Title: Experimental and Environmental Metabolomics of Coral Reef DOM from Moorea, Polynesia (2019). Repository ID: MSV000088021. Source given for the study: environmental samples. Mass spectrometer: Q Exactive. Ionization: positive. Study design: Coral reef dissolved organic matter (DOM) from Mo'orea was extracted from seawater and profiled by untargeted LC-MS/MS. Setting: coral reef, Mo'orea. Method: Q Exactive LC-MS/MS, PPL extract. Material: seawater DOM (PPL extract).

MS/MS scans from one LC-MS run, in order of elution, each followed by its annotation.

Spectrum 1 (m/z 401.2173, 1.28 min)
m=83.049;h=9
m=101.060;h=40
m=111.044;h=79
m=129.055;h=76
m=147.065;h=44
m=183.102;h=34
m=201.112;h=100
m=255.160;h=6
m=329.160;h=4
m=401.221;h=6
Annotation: Composition C20H33O8+; not identified further. Class: Carboxylic acids and derivatives.
Assigned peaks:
401.221 C20H33O8+ precursor
329.160 C16H25O7+ loss of C4H8O
255.160 C14H23O4+ loss of C6H10O4
201.112 C10H17O4+
183.102 C10H15O3+
147.065 C6H11O4+
129.055 C6H9O3+
111.044 C6H7O2+
101.060 C5H9O2+
83.049 C5H7O+

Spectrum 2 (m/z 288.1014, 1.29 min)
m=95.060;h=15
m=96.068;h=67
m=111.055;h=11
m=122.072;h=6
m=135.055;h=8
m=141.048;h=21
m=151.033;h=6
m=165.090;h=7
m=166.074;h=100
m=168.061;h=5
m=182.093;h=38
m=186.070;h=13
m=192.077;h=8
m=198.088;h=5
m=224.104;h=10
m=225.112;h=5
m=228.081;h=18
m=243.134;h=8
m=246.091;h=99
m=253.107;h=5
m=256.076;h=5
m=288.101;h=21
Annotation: C11H18N3O4S+; most likely C11H17N3O4S as [M+H]+. No structure assigned. Class: Carboxylic acids and derivatives.
Assigned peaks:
288.101 C11H18N3O4S+ precursor
256.076 C10H14N3O3S+ loss of CH4O
246.091 C9H16N3O3S+ loss of C2H2O
228.081 C9H14N3O2S+ loss of C2H4O2
224.104 C10H14N3O3+ loss of CH4OS
198.088 C8H12N3O3+ loss of C3H6OS
192.077 C9H10N3O2+ loss of C2H8O2S
186.070 C7H12N3OS+ loss of C4H6O3
182.093 C8H12N3O2+ loss of C3H6O2S
166.074 C8H10N2O2+•
151.033 C7H7N2S+ loss of C4H11NO4
141.048 C6H9N2S+ loss of C5H9NO4
135.055 C7H7N2O+ loss of C4H11NO3S
122.072 C6H8N3+ loss of C5H10O4S
111.055 C5H7N2O+ loss of C6H11NO3S
95.060 C5H7N2+ loss of C6H11NO4S

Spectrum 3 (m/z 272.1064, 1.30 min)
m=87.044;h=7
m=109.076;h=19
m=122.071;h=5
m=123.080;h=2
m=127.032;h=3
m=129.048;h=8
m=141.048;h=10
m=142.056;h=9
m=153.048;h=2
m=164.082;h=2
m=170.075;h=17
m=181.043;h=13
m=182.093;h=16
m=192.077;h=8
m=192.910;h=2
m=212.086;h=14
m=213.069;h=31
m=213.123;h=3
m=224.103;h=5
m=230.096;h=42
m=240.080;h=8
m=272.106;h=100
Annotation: C11H18N3O3S+; most likely C11H17N3O3S as [M+H]+. No structure assigned. Class: Carboxylic acids and derivatives.
Candidates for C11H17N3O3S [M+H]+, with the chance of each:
COC(=O)C(Cc1c(SC)ncn1C)NC(C)=O (in silico) (0.11)
something else (0.89)
Assigned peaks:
272.106 C11H18N3O3S+ precursor
240.080 C10H14N3O2S+ loss of CH4O
230.096 C9H16N3O2S+ loss of C2H2O
224.103 C10H14N3O3+ loss of CH4S
213.123 C10H17N2O3+ loss of CHNS
213.069 C9H13N2O2S+ loss of C2H5NO
212.086 C9H14N3OS+ loss of C2H4O2
192.077 C9H10N3O2+ loss of C2H8OS
182.093 C8H12N3O2+ loss of C3H6OS
181.043 C8H9N2OS+ loss of C3H9NO2
170.075 C7H12N3S+ loss of C4H6O3
164.082 C8H10N3O+ loss of C3H8O2S
153.048 C7H9N2S+ loss of C4H9NO3
141.048 C6H9N2S+ loss of C5H9NO3
129.048 C5H9N2S+ loss of C6H9NO3
127.032 C5H7N2S+ loss of C6H11NO3
122.071 C6H8N3+ loss of C5H10O3S
109.076 C6H9N2+ loss of C5H9NO3S
87.044 C4H7O2+ loss of C7H11N3OS

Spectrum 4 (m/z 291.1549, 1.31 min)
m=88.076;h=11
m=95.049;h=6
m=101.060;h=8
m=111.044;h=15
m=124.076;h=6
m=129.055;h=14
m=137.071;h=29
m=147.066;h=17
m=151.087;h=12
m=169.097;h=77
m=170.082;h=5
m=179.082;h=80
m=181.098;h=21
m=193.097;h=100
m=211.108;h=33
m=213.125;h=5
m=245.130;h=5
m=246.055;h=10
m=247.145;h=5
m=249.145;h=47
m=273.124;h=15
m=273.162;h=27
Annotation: C12H23N2O6+; most likely C12H22N2O6 as [M+H]+. No structure assigned.
Assigned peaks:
249.145 C10H21N2O5+ loss of C2H2O
211.108 C10H15N2O3+ loss of C2H8O3
193.097 C10H13N2O2+ loss of C2H10O4
181.098 C9H13N2O2+ loss of C3H10O4
179.082 C9H11N2O2+ loss of C3H12O4
170.082 C8H12NO3+ loss of C4H11NO3
169.097 C8H13N2O2+ loss of C4H10O4
151.087 C8H11N2O+ loss of C4H12O5
147.066 C6H11O4+ loss of C6H12N2O2
137.071 C7H9N2O+ loss of C5H14O5
129.055 C6H9O3+ loss of C6H14N2O3
124.076 C7H10NO+ loss of C5H13NO5
111.044 C6H7O2+ loss of C6H16N2O4
101.060 C5H9O2+ loss of C7H14N2O4
95.049 C6H7O+ loss of C6H16N2O5
88.076 C4H10NO+

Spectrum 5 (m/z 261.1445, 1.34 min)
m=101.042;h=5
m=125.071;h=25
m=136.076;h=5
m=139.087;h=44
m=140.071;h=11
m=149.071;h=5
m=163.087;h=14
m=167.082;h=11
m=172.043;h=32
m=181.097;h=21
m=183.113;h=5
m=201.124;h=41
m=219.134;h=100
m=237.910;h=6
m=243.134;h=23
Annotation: Composition C11H21N2O5+; not identified further.
Assigned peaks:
243.134 C11H19N2O4+ loss of H2O
219.134 C9H19N2O4+ loss of C2H2O
201.124 C9H17N2O3+ loss of C2H4O2
183.113 C9H15N2O2+ loss of C2H6O3
181.097 C9H13N2O2+ loss of C2H8O3
167.082 C8H11N2O2+ loss of C3H10O3
163.087 C9H11N2O+ loss of C2H10O4
149.071 C8H9N2O+ loss of C3H12O4
140.071 C7H10NO2+ loss of C4H11NO3
139.087 C7H11N2O+ loss of C4H10O4
136.076 C8H10NO+ loss of C3H11NO4
125.071 C6H9N2O+ loss of C5H12O4

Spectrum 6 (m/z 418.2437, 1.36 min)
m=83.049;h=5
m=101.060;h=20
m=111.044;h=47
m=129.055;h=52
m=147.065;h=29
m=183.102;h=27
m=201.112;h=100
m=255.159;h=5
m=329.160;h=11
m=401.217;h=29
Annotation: Formula C20H32O8, ion [M+NH4]+. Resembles (AA-BD)2 cylic (O=C1CCCCC(=O)OCCCCOC(=O)CCCCC(=O)OCCCCO1) but not peak for peak; possibly an isomer.
Assigned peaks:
401.217 C20H33O8+ loss of NH3
255.159 C14H23O4+ loss of C6H13NO4
201.112 C10H17O4+
183.102 C10H15O3+
147.065 C6H11O4+
129.055 C6H9O3+
111.044 C6H7O2+
101.060 C5H9O2+
83.049 C5H7O+

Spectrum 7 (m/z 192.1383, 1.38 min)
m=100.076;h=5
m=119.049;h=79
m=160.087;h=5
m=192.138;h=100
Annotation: Composition C12H18NO+; not identified further. Class: Benzene and substituted derivatives.
Assigned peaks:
192.138 C12H18NO+ precursor
119.049 C8H7O+ loss of C4H11N
100.076 C5H10NO+ loss of C7H8

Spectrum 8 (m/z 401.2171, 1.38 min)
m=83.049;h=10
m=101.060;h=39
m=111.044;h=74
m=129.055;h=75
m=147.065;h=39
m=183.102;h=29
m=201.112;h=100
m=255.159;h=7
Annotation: Composition C20H33O8+; not identified further. Class: Carboxylic acids and derivatives.
Assigned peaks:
255.159 C14H23O4+ loss of C6H10O4
201.112 C10H17O4+
183.102 C10H15O3+
147.065 C6H11O4+
129.055 C6H9O3+
111.044 C6H7O2+
101.060 C5H9O2+
83.049 C5H7O+

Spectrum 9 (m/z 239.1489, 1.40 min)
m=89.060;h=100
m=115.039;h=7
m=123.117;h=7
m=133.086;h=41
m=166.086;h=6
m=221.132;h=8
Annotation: C10H23O6+; most likely C10H22O6 as [M+H]+. No structure assigned. Class: Organooxygen compounds.
Candidates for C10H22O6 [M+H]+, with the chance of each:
pentaethylene glycol, OCCOCCOCCOCCOCCO (0.30)
something else (0.70)
Assigned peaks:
133.086 C6H13O3+ loss of C4H10O3
123.117 C9H15+ loss of CH8O6
115.039 C5H7O3+ loss of C5H16O3
89.060 C4H9O2+ loss of C6H14O4

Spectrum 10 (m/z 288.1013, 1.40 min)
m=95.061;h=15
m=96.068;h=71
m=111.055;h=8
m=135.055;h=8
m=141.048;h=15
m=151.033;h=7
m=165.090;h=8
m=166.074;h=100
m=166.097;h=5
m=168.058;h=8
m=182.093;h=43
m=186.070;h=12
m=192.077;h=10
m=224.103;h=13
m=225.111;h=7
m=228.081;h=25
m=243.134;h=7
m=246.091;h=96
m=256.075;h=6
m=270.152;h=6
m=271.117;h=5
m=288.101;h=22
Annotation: C11H18N3O4S+; most likely C11H17N3O4S as [M+H]+. No structure assigned. Class: Carboxylic acids and derivatives.
Assigned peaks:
288.101 C11H18N3O4S+ precursor
256.075 C10H14N3O3S+ loss of CH4O
246.091 C9H16N3O3S+ loss of C2H2O
228.081 C9H14N3O2S+ loss of C2H4O2
224.103 C10H14N3O3+ loss of CH4OS
192.077 C9H10N3O2+ loss of C2H8O2S
186.070 C7H12N3OS+ loss of C4H6O3
182.093 C8H12N3O2+ loss of C3H6O2S
168.058 C7H10N3S+ loss of C4H8O4
166.097 C8H12N3O+ loss of C3H6O3S
166.074 C8H10N2O2+•
151.033 C7H7N2S+ loss of C4H11NO4
141.048 C6H9N2S+ loss of C5H9NO4
135.055 C7H7N2O+ loss of C4H11NO3S
111.055 C5H7N2O+ loss of C6H11NO3S
95.061 C5H7N2+ loss of C6H11NO4S

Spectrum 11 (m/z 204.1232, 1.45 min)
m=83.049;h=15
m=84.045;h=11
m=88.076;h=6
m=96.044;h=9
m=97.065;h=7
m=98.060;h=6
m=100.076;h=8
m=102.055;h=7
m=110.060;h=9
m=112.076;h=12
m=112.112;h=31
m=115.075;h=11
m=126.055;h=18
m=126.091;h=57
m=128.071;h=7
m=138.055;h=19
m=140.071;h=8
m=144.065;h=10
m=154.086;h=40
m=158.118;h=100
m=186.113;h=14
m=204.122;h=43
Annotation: Composition C9H18NO4+; not identified further. Class: Carboxylic acids and derivatives.
Assigned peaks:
204.122 C9H18NO4+ precursor
186.113 C9H16NO3+ loss of H2O
158.118 C8H16NO2+ loss of CH2O2
154.086 C8H12NO2+ loss of CH6O2
144.065 C6H10NO3+ loss of C3H8O
140.071 C7H10NO2+ loss of C2H8O2
138.055 C7H8NO2+ loss of C2H10O2
128.071 C6H10NO2+ loss of C3H8O2
126.091 C7H12NO+ loss of C2H6O3
126.055 C6H8NO2+ loss of C3H10O2
115.075 C6H11O2+ loss of C3H7NO2
112.112 C7H14N+ loss of C2H4O4
112.076 C6H10NO+ loss of C3H8O3
110.060 C6H8NO+ loss of C3H10O3
102.055 C4H8NO2+ loss of C5H10O2
100.076 C5H10NO+ loss of C4H8O3
98.060 C5H8NO+ loss of C4H10O3
97.065 C6H9O+ loss of C3H9NO3
96.044 C5H6NO+ loss of C4H12O3
88.076 C4H10NO+ loss of C5H8O3
84.045 C4H6NO+ loss of C5H12O3
83.049 C5H7O+ loss of C4H11NO3

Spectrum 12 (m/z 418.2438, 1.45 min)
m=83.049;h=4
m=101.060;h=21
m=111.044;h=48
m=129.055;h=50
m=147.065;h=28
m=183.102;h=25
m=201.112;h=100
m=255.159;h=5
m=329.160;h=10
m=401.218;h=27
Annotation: C20H32O8, [M+NH4]+: (AA-BD)2 cylic or an isomer (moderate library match). O=C1CCCCC(=O)OCCCCOC(=O)CCCCC(=O)OCCCCO1.
Assigned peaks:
401.218 C20H33O8+ loss of NH3
255.159 C14H23O4+ loss of C6H13NO4
201.112 C10H17O4+
183.102 C10H15O3+
147.065 C6H11O4+
129.055 C6H9O3+
111.044 C6H7O2+
101.060 C5H9O2+
83.049 C5H7O+

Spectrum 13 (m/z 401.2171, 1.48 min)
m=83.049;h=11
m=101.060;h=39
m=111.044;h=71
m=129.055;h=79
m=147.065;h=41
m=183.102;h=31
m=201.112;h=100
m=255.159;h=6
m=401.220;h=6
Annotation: Composition C20H33O8+; not identified further. Class: Carboxylic acids and derivatives.
Assigned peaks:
401.220 C20H33O8+ precursor
255.159 C14H23O4+ loss of C6H10O4
201.112 C10H17O4+
183.102 C10H15O3+
147.065 C6H11O4+
129.055 C6H9O3+
111.044 C6H7O2+
101.060 C5H9O2+
83.049 C5H7O+

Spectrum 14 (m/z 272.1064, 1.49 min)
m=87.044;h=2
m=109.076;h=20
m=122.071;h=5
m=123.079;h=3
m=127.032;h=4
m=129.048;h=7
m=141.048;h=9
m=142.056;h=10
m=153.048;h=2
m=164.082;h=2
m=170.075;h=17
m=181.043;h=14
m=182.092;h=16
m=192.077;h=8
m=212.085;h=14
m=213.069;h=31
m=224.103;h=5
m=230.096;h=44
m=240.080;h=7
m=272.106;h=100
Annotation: C11H18N3O3S+; most likely C11H17N3O3S as [M+H]+. No structure assigned. Class: Carboxylic acids and derivatives.
Candidates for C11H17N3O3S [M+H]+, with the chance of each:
COC(=O)C(Cc1c(SC)ncn1C)NC(C)=O (in silico) (0.11)
something else (0.89)
Assigned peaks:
272.106 C11H18N3O3S+ precursor
240.080 C10H14N3O2S+ loss of CH4O
230.096 C9H16N3O2S+ loss of C2H2O
224.103 C10H14N3O3+ loss of CH4S
213.069 C9H13N2O2S+ loss of C2H5NO
212.085 C9H14N3OS+ loss of C2H4O2
192.077 C9H10N3O2+ loss of C2H8OS
182.092 C8H12N3O2+ loss of C3H6OS
181.043 C8H9N2OS+ loss of C3H9NO2
170.075 C7H12N3S+ loss of C4H6O3
164.082 C8H10N3O+ loss of C3H8O2S
153.048 C7H9N2S+ loss of C4H9NO3
141.048 C6H9N2S+ loss of C5H9NO3
129.048 C5H9N2S+ loss of C6H9NO3
127.032 C5H7N2S+ loss of C6H11NO3
122.071 C6H8N3+ loss of C5H10O3S
109.076 C6H9N2+ loss of C5H9NO3S
87.044 C4H7O2+ loss of C7H11N3OS

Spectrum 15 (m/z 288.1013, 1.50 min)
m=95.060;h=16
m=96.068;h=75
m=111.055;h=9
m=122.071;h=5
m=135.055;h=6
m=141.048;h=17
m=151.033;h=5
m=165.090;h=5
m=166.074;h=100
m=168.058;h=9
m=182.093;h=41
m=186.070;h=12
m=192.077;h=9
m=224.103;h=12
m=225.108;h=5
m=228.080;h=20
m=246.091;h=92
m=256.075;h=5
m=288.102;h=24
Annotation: C11H18N3O4S+; most likely C11H17N3O4S as [M+H]+. No structure assigned. Class: Carboxylic acids and derivatives.
Assigned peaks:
288.102 C11H18N3O4S+ precursor
256.075 C10H14N3O3S+ loss of CH4O
246.091 C9H16N3O3S+ loss of C2H2O
228.080 C9H14N3O2S+ loss of C2H4O2
224.103 C10H14N3O3+ loss of CH4OS
192.077 C9H10N3O2+ loss of C2H8O2S
186.070 C7H12N3OS+ loss of C4H6O3
182.093 C8H12N3O2+ loss of C3H6O2S
168.058 C7H10N3S+ loss of C4H8O4
166.074 C8H10N2O2+•
151.033 C7H7N2S+ loss of C4H11NO4
141.048 C6H9N2S+ loss of C5H9NO4
135.055 C7H7N2O+ loss of C4H11NO3S
122.071 C6H8N3+ loss of C5H10O4S
111.055 C5H7N2O+ loss of C6H11NO3S
95.060 C5H7N2+ loss of C6H11NO4S

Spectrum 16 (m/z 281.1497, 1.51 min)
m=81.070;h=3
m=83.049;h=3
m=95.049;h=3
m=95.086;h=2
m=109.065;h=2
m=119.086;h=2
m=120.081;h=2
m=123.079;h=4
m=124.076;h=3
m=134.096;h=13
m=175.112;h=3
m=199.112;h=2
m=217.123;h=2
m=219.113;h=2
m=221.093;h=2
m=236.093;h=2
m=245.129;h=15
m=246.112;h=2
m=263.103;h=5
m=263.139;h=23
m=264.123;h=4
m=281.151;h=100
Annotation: Composition C14H21N2O4+; not identified further.
Assigned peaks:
281.151 C14H21N2O4+ precursor
264.123 C14H18NO4+ loss of NH3
263.139 C14H19N2O3+ loss of H2O
246.112 C14H16NO3+ loss of H2O + NH3
245.129 C14H17N2O2+ loss of 2 H2O
236.093 C12H14NO4+ loss of C2H7N
221.093 C11H13N2O3+ loss of C3H8O
219.113 C12H15N2O2+ loss of C2H6O2
175.112 C12H15O+ loss of C2H6N2O3
134.096 C9H12N+ loss of C5H9NO4
124.076 C7H10NO+ loss of C7H11NO3
120.081 C8H10N+ loss of C6H11NO4
119.086 C9H11+ loss of C5H10N2O4
109.065 C7H9O+ loss of C7H12N2O3
95.086 C7H11+ loss of C7H10N2O4
95.049 C6H7O+ loss of C8H14N2O3
83.049 C5H7O+ loss of C9H14N2O3
81.070 C6H9+

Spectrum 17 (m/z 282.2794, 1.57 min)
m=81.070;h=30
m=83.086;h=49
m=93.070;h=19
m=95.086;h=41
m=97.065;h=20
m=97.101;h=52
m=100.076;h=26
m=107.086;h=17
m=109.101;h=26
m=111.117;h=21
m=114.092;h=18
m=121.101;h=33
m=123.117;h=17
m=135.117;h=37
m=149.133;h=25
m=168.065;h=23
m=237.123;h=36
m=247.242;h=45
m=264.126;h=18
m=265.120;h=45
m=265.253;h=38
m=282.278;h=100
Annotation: Composition C18H36NO+; not identified further.
Assigned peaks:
282.278 C18H36NO+ precursor
265.253 C18H33O+ loss of NH3
247.242 C18H31+ loss of H2O + NH3
149.133 C11H17+ loss of C7H19NO
135.117 C10H15+ loss of C8H21NO
123.117 C9H15+ loss of C9H21NO
114.092 C6H12NO+ loss of C12H24
111.117 C8H15+ loss of C10H21NO
109.101 C8H13+ loss of C10H23NO
107.086 C8H11+ loss of C10H25NO
100.076 C5H10NO+ loss of C13H26
97.101 C7H13+ loss of C11H23NO
97.065 C6H9O+ loss of C12H27N
95.086 C7H11+ loss of C11H25NO
93.070 C7H9+ loss of C11H27NO
83.086 C6H11+ loss of C12H25NO
81.070 C6H9+

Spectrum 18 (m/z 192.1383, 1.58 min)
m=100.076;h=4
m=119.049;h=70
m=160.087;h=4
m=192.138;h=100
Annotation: Composition C12H18NO+; not identified further. Class: Benzene and substituted derivatives.
Assigned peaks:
192.138 C12H18NO+ precursor
119.049 C8H7O+ loss of C4H11N
100.076 C5H10NO+ loss of C7H8

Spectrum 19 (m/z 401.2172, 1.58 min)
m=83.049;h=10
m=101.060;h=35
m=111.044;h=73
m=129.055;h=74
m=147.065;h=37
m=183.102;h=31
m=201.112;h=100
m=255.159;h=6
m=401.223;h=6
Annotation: Composition C20H33O8+; not identified further. Class: Carboxylic acids and derivatives.
Assigned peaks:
255.159 C14H23O4+ loss of C6H10O4
201.112 C10H17O4+
183.102 C10H15O3+
147.065 C6H11O4+
129.055 C6H9O3+
111.044 C6H7O2+
101.060 C5H9O2+
83.049 C5H7O+

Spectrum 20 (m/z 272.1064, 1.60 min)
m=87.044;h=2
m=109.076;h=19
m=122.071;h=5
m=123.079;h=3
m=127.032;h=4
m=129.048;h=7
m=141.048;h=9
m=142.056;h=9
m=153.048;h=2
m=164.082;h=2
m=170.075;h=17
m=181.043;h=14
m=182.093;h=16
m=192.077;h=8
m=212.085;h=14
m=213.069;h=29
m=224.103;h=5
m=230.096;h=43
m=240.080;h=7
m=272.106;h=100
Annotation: C11H18N3O3S+; most likely C11H17N3O3S as [M+H]+. No structure assigned. Class: Carboxylic acids and derivatives.
Candidates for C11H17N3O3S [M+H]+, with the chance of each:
COC(=O)C(Cc1c(SC)ncn1C)NC(C)=O (in silico) (0.11)
something else (0.89)
Assigned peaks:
272.106 C11H18N3O3S+ precursor
240.080 C10H14N3O2S+ loss of CH4O
230.096 C9H16N3O2S+ loss of C2H2O
224.103 C10H14N3O3+ loss of CH4S
213.069 C9H13N2O2S+ loss of C2H5NO
212.085 C9H14N3OS+ loss of C2H4O2
192.077 C9H10N3O2+ loss of C2H8OS
182.093 C8H12N3O2+ loss of C3H6OS
181.043 C8H9N2OS+ loss of C3H9NO2
170.075 C7H12N3S+ loss of C4H6O3
164.082 C8H10N3O+ loss of C3H8O2S
153.048 C7H9N2S+ loss of C4H9NO3
141.048 C6H9N2S+ loss of C5H9NO3
129.048 C5H9N2S+ loss of C6H9NO3
127.032 C5H7N2S+ loss of C6H11NO3
122.071 C6H8N3+ loss of C5H10O3S
109.076 C6H9N2+ loss of C5H9NO3S
87.044 C4H7O2+ loss of C7H11N3OS

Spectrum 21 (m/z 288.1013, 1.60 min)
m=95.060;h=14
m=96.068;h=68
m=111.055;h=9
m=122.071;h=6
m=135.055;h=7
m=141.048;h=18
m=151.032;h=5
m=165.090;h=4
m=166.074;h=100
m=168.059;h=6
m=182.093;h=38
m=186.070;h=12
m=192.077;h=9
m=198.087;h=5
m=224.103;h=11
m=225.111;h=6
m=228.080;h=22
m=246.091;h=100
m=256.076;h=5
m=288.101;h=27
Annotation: C11H18N3O4S+; most likely C11H17N3O4S as [M+H]+. No structure assigned. Class: Carboxylic acids and derivatives.
Assigned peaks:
288.101 C11H18N3O4S+ precursor
256.076 C10H14N3O3S+ loss of CH4O
246.091 C9H16N3O3S+ loss of C2H2O
228.080 C9H14N3O2S+ loss of C2H4O2
224.103 C10H14N3O3+ loss of CH4OS
198.087 C8H12N3O3+ loss of C3H6OS
192.077 C9H10N3O2+ loss of C2H8O2S
186.070 C7H12N3OS+ loss of C4H6O3
182.093 C8H12N3O2+ loss of C3H6O2S
168.059 C7H10N3S+ loss of C4H8O4
166.074 C8H10N2O2+•
151.032 C7H7N2S+ loss of C4H11NO4
141.048 C6H9N2S+ loss of C5H9NO4
135.055 C7H7N2O+ loss of C4H11NO3S
122.071 C6H8N3+ loss of C5H10O4S
111.055 C5H7N2O+ loss of C6H11NO3S
95.060 C5H7N2+ loss of C6H11NO4S

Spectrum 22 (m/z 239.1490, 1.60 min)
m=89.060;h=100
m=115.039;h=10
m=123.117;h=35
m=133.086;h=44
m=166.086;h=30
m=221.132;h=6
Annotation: C10H23O6+; most likely C10H22O6 as [M+H]+. No structure assigned. Class: Organooxygen compounds.
Candidates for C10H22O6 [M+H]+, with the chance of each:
pentaethylene glycol, OCCOCCOCCOCCOCCO (0.16)
something else (0.84)
Assigned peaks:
133.086 C6H13O3+ loss of C4H10O3
123.117 C9H15+ loss of CH8O6
115.039 C5H7O3+ loss of C5H16O3
89.060 C4H9O2+ loss of C6H14O4

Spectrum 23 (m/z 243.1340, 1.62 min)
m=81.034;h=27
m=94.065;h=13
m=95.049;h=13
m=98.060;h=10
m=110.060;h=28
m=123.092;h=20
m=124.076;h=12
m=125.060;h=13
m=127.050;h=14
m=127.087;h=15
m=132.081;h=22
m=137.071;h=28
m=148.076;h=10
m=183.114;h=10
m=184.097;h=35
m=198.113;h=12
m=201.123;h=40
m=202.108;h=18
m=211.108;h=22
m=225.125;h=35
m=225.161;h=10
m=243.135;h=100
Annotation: Composition C11H19N2O4+; not identified further.
Assigned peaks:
243.135 C11H19N2O4+ precursor
211.108 C10H15N2O3+ loss of CH4O
202.108 C9H16NO4+ loss of C2H3N
201.123 C9H17N2O3+ loss of C2H2O
198.113 C10H16NO3+ loss of CH3NO
184.097 C9H14NO3+ loss of C2H5NO
148.076 C9H10NO+ loss of C2H9NO3
137.071 C7H9N2O+ loss of C4H10O3
132.081 C9H10N+ loss of C2H9NO4
127.087 C6H11N2O+ loss of C5H8O3
127.050 C5H7N2O2+ loss of C6H12O2
125.060 C7H9O2+ loss of C4H10N2O2
124.076 C7H10NO+ loss of C4H9NO3
123.092 C7H11N2+ loss of C4H8O4
110.060 C6H8NO+ loss of C5H11NO3
98.060 C5H8NO+ loss of C6H11NO3
95.049 C6H7O+ loss of C5H12N2O3
94.065 C6H8N+ loss of C5H11NO4
81.034 C5H5O+ loss of C6H14N2O3

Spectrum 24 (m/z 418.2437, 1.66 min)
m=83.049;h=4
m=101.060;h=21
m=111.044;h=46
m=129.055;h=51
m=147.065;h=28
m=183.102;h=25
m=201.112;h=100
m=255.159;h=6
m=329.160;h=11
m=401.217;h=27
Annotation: Level 3: C20H32O8 | [M+NH4]+ | (AA-BD)2 cylic or isomer | O=C1CCCCC(=O)OCCCCOC(=O)CCCCC(=O)OCCCCO1.
Assigned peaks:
401.217 C20H33O8+ loss of NH3
255.159 C14H23O4+ loss of C6H13NO4
201.112 C10H17O4+
183.102 C10H15O3+
147.065 C6H11O4+
129.055 C6H9O3+
111.044 C6H7O2+
101.060 C5H9O2+
83.049 C5H7O+

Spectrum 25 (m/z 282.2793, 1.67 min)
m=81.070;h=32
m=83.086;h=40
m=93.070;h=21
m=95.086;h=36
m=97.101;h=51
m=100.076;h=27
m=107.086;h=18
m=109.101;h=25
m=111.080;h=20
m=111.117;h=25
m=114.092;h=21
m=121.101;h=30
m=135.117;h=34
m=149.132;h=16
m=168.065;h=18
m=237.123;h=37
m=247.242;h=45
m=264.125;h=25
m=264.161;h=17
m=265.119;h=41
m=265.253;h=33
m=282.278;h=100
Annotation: Composition C18H36NO+; not identified further.
Assigned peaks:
282.278 C18H36NO+ precursor
265.253 C18H33O+ loss of NH3
247.242 C18H31+ loss of H2O + NH3
149.132 C11H17+ loss of C7H19NO
135.117 C10H15+ loss of C8H21NO
114.092 C6H12NO+ loss of C12H24
111.117 C8H15+ loss of C10H21NO
111.080 C7H11O+ loss of C11H25N
109.101 C8H13+ loss of C10H23NO
107.086 C8H11+ loss of C10H25NO
100.076 C5H10NO+ loss of C13H26
97.101 C7H13+ loss of C11H23NO
95.086 C7H11+ loss of C11H25NO
93.070 C7H9+ loss of C11H27NO
83.086 C6H11+ loss of C12H25NO
81.070 C6H9+
